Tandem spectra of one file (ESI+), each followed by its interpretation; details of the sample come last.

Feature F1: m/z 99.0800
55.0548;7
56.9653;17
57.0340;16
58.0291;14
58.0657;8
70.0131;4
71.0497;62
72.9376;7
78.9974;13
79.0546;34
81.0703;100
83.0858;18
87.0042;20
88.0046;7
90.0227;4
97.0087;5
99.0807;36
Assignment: Composition C6H11O+; not identified further. Observed at 217 s.

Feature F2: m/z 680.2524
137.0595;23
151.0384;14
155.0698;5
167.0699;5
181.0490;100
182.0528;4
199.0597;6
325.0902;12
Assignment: C32H42NO15+; most likely C32H38O15 as [M+NH4]+. No structure assigned. Observed at 457 s.

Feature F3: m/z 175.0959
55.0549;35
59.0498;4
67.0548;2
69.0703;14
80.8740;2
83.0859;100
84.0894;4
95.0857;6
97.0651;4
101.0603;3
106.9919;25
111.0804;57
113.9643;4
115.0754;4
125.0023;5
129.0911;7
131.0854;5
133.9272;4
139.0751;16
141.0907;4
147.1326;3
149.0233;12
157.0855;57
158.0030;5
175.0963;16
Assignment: Formula C8H14O4, ion [M+H]+. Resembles Suberic acid (OC(=O)CCCCCCC(=O)O) but not peak for peak; possibly an isomer. Compound class: Lipids and lipid-like molecules / Fatty Acyls. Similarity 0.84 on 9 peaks. Observed at 463 s.

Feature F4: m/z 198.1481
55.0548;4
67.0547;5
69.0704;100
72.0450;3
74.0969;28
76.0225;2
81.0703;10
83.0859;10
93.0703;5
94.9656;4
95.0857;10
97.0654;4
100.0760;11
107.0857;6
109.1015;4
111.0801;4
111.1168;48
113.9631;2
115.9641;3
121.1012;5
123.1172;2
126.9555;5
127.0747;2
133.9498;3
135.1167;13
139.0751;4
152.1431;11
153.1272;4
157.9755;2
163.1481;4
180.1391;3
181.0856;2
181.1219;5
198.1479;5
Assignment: Best ion formula, uncertain: C11H20NO2+. Observed at 481 s.

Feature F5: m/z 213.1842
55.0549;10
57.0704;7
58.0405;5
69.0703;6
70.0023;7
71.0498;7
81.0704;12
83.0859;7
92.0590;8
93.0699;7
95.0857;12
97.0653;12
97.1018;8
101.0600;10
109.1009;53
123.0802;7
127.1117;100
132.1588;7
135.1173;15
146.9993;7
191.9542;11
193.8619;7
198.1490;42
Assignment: C13H25O2+; most likely C13H24O2 as [M+H]+. No structure assigned. Observed at 482 s.

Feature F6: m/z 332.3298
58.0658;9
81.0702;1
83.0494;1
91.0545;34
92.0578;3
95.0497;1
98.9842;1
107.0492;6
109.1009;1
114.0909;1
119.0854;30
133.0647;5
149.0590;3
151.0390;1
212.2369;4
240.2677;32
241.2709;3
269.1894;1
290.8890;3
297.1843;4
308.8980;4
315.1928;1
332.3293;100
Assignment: Composition C23H42N+; not identified further. Class: Benzene and substituted derivatives. Observed at 505 s.

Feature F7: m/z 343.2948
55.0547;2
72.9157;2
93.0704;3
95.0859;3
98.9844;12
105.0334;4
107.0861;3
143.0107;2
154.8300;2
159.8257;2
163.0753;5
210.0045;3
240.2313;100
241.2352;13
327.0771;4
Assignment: Composition C19H39N2O3+; not identified further. Class: Carboxylic acids and derivatives. Observed at 511 s.

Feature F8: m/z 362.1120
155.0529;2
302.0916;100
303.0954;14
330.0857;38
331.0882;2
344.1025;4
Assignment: C20H16N3O4+; most likely C20H15N3O4 as [M+H]+. No structure assigned. Observed at 529 s.
Candidates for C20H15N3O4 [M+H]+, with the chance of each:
  COC(=O)Cc1ccccc1Oc1cc(Oc2ccccc2C#N)ncn1 (0.48)
  other (0.52)

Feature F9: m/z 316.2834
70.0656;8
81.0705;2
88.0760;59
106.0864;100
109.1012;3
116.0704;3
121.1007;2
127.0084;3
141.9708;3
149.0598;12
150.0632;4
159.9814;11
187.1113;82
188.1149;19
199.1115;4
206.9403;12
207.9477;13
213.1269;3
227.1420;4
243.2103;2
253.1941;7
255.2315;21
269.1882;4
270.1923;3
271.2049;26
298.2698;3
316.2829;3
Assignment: C18H38NO3+; most likely C18H37NO3 as [M+H]+. No structure assigned. Class: Fatty Acyls. Observed at 575 s.
Candidates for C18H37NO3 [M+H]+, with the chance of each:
  N,N-bis(2-hydroxyethyl)tetradecanamide, CCCCCCCCCCCCCC(=O)N(CCO)CCO (0.38)
  other (0.62)

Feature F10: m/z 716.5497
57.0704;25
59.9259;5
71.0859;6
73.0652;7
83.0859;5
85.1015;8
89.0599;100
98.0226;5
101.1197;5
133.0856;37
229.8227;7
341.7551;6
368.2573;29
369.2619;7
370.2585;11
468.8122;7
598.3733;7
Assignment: Composition C36H78NO12+; not identified further. Observed at 644 s.

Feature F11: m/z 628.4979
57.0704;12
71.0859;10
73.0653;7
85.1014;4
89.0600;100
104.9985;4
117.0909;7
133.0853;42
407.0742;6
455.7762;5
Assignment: C32H70NO10+; most likely C32H66O10 as [M+NH4]+. No structure assigned. Class: Organooxygen compounds. Observed at 650 s.
Candidates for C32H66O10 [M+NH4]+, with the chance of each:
  CCCCCCCCCCCCCCOCCOCCOCCOCCOCCOCCOCCOCCOCCO (0.50)
  other (0.50)

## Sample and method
The study covers: Bacteria, Fungi
Instrument: Q Exactive Plus
Preparation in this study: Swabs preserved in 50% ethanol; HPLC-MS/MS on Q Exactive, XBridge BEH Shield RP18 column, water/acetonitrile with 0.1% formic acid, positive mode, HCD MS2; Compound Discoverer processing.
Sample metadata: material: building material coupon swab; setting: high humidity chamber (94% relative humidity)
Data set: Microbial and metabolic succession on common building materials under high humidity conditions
